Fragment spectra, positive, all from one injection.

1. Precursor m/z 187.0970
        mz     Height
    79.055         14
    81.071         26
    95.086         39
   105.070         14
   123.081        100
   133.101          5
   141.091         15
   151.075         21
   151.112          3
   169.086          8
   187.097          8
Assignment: Peaks explained: 123.081 C8H11O+, 95.086 C7H11+, 81.071 C6H9+. Ion formula C9H15O4+; adduct and structure open. Confidence 1.00. Retention 3.4 min.

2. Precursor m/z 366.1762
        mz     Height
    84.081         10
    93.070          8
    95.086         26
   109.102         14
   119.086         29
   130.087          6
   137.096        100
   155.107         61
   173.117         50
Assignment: Fragments: 173.117 C9H17O3+, 155.107 C9H15O2+, 137.096 C9H13O+, 119.086 C9H11+. Ion formula C15H28NO9+; adduct and structure open. Confidence 0.97. Retention 3.4 min.

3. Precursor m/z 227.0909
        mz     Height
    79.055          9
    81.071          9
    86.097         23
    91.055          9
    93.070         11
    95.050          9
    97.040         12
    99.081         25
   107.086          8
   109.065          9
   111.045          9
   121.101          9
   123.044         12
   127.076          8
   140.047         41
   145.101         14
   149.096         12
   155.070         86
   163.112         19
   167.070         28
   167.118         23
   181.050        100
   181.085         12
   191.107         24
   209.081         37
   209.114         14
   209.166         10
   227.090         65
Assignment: No confident match or formula. Retention 3.4 min.

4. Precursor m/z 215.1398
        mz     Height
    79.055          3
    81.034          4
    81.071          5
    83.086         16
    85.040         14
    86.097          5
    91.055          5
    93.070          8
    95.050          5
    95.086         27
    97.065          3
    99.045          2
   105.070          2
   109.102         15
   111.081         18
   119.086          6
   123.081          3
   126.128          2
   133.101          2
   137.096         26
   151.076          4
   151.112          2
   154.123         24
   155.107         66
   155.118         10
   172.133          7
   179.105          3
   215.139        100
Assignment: Main product ions: 155.107 C9H15O2+, 154.123 C9H16NO+, 137.096 C9H13O+, 111.081 C7H11O+, 95.086 C7H11+, 83.086 C6H11+. Tentative composition C10H19N2O3+. Confidence 0.83. Retention 3.5 min.

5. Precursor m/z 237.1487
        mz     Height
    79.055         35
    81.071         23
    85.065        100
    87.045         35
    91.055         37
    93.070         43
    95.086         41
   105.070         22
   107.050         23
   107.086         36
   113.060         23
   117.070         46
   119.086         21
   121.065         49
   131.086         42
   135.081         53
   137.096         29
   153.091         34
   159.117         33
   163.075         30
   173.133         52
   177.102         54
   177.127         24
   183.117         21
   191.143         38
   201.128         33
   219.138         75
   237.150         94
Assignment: Assigned ions: 219.138 C14H19O2+, 85.065 C5H9O+. Ion formula C14H21O3+; adduct and structure open. Confidence 1.00. Retention 3.5 min.

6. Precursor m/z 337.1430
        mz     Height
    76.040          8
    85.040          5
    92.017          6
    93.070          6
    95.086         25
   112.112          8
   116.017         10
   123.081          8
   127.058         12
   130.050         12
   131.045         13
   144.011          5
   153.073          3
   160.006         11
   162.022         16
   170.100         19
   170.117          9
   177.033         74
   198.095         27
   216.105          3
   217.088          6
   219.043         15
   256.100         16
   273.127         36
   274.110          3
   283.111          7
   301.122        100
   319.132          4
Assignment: Main product ions: 301.122 C13H21N2O4S+, 273.127 C12H21N2O3S+, 198.095 C10H16NOS+. Likely formula C13H24N2O6S ([M+H]+, ion C13H25N2O6S+). Likely class: Carboxylic acids and derivatives. Confidence 0.99. Retention 3.6 min.
Possible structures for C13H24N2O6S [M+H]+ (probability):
CCCCCC(O)C(SCC(N)C(=O)NCC(=O)O)C(=O)O (in silico) 13%
none of these 87%

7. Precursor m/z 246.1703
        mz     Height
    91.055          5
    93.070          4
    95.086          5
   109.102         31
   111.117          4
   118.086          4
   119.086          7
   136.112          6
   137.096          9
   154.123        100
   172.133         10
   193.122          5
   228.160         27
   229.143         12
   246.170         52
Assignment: Ion formula C12H24NO4+; adduct and structure open. Confidence 1.00. Retention 3.6 min.

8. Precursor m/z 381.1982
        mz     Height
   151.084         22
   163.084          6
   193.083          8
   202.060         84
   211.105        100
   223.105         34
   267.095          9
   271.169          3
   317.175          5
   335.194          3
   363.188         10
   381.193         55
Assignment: Unassigned. Retention 3.6 min.

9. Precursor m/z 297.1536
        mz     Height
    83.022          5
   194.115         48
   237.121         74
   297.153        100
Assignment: No confident match or formula. Retention 3.7 min.

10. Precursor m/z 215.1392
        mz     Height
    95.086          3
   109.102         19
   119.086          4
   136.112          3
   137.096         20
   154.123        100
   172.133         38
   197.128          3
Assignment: Assigned ions: 172.133 C9H18NO2+, 154.123 C9H16NO+, 137.096 C9H13O+, 119.086 C9H11+, 109.102 C8H13+. Ion formula C10H19N2O3+; adduct and structure open. Confidence 1.00. Retention 3.7 min.

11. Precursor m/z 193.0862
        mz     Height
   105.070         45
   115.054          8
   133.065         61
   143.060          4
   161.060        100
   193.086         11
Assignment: Fragment formulas: 161.060 C10H9O2+, 133.065 C9H9O+, 105.070 C8H9+. Ion formula C11H13O3+; adduct and structure open. Confidence 1.00. Retention 3.7 min.

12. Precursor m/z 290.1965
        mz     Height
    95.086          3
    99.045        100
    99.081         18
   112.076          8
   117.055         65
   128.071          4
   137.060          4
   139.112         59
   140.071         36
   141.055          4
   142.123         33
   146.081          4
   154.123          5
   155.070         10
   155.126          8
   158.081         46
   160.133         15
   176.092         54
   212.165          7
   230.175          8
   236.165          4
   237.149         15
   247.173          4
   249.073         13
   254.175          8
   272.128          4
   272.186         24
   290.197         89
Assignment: Fragment formulas: 176.092 C7H14NO4+, 158.081 C7H12NO3+, 140.071 C7H10NO2+, 139.112 C9H15O+, 117.055 C5H9O3+, 99.045 C5H7O2+. Ion formula C14H28NO5+; adduct and structure open. Confidence 0.95. Retention 3.7 min.

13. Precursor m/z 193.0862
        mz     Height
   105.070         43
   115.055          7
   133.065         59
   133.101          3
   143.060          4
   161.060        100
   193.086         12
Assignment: Fragments: 161.060 C10H9O2+, 133.065 C9H9O+, 105.070 C8H9+. Ion formula C11H13O3+; adduct and structure open. Confidence 1.00. Retention 3.8 min.

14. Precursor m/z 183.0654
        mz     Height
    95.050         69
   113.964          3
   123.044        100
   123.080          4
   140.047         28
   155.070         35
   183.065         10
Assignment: Neutral losses: CO (carbon monoxide) to 155.070. Neutral formula C9H10O4 ([M+H]+); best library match Syringaldehyde, SMILES COc1cc(C=O)cc(OC)c1O. Retention 3.8 min.

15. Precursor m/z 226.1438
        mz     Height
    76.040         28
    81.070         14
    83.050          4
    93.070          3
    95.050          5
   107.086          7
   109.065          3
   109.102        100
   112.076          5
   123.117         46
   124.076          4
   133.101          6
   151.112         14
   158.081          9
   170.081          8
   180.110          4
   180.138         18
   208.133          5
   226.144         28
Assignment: Peaks explained: 123.117 C9H15+, 109.102 C8H13+, 76.040 C2H6NO2+. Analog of *N=CC(=O)O with * = one 8:1 acyl chain; mass difference +28.0313, +C2H4. (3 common, 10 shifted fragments) Ion C12H20NO3+, neutral C12H19NO3. The formula is firmer than the structure. Retention 3.8 min.

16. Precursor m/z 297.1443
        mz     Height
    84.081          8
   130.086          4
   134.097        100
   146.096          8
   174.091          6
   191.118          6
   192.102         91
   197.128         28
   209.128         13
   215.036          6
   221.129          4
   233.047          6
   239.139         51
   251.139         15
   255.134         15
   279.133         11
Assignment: Likely formula C14H20N2O5 ([M+H]+, ion C14H21N2O5+). Likely class: Carboxylic acids and derivatives. Confidence 0.98. Retention 3.8 min.
Possible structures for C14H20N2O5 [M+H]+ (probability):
CC(=O)NC(CCCCn1cccc1C(=O)CO)C(=O)O (in silico) 11%
CC(=O)NC(CCCCn1c(C=O)ccc1CO)C(=O)O (in silico) 3%
none of these 86%

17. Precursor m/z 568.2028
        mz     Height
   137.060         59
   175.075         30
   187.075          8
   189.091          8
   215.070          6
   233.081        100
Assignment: Peaks explained: 233.081 C13H13O4+, 137.060 C8H9O2+. Likely formula C26H30O13 ([M+NH4]+, ion C26H34NO13+). Confidence 0.99. Retention 3.8 min.

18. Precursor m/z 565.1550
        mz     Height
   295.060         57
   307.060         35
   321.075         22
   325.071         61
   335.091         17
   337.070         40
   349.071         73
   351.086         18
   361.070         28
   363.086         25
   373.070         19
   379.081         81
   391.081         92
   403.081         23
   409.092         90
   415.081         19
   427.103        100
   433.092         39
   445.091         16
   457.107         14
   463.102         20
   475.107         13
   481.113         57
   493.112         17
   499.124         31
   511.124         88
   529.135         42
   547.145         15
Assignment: Fragment formulas: 511.124 C26H23O11+, 427.103 C22H19O9+. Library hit: Isoschaftoside; C26H28O14; [M+H]+; O=c1cc(-c2ccc(O)cc2)oc2c(C3OC(CO)C(O)C(O)C3O)c(O)c(C3OCC(O)C(O)C3O)c(O)c12. The spectrum does not separate it from Schaftoside (O=c1cc(-c2ccc(O)cc2)oc2c(C3OCC(O)C(O)C3O)c(O)c(C3OC(CO)C(O)C(O)C3O)c(O)c12). Retention 3.9 min.

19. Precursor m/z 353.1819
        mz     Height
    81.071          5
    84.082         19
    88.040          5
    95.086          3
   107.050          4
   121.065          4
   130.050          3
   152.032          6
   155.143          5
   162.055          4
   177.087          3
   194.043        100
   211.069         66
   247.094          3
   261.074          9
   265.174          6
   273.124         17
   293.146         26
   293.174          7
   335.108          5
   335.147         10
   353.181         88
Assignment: No annotation. Retention 3.9 min.

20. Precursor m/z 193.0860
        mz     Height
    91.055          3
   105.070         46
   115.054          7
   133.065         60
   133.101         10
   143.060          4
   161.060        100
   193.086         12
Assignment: Peaks explained: 161.060 C10H9O2+, 133.065 C9H9O+, 115.054 C9H7+, 105.070 C8H9+. Ion formula C11H13O3+; adduct and structure open. Confidence 1.00. Retention 3.9 min.

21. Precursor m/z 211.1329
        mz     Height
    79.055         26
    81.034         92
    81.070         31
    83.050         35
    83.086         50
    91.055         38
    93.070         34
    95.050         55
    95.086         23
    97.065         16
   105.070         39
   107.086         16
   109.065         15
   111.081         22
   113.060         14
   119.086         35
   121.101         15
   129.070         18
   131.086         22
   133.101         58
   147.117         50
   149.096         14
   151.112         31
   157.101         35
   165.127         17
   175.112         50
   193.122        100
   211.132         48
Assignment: Main product ions: 193.122 C12H17O2+, 81.034 C5H5O+. Ion formula C12H19O3+; adduct and structure open. Confidence 1.00. Retention 3.9 min.
Possible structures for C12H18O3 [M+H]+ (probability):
2-furan-octanoic acid, O=C(O)CCCCCCCc1ccco1 29%
none of these 71%

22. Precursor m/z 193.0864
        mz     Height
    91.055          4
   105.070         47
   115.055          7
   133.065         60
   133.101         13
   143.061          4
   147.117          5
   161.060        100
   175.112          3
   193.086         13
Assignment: Peaks explained: 161.060 C10H9O2+, 133.065 C9H9O+, 115.055 C9H7+, 105.070 C8H9+, 91.055 C7H7+. Ion formula C11H13O3+; adduct and structure open. Confidence 1.00. Retention 4.0 min.

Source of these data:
Organism or sample type: Mus musculus
MS platform: Q Exactive
Preparation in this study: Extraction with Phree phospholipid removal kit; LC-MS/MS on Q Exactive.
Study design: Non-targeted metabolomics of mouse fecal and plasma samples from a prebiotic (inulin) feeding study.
Treatment: inulin prebiotic
Extract: Phree phospholipid removal kit
Project: Plasma and Fecal Samples
Accession: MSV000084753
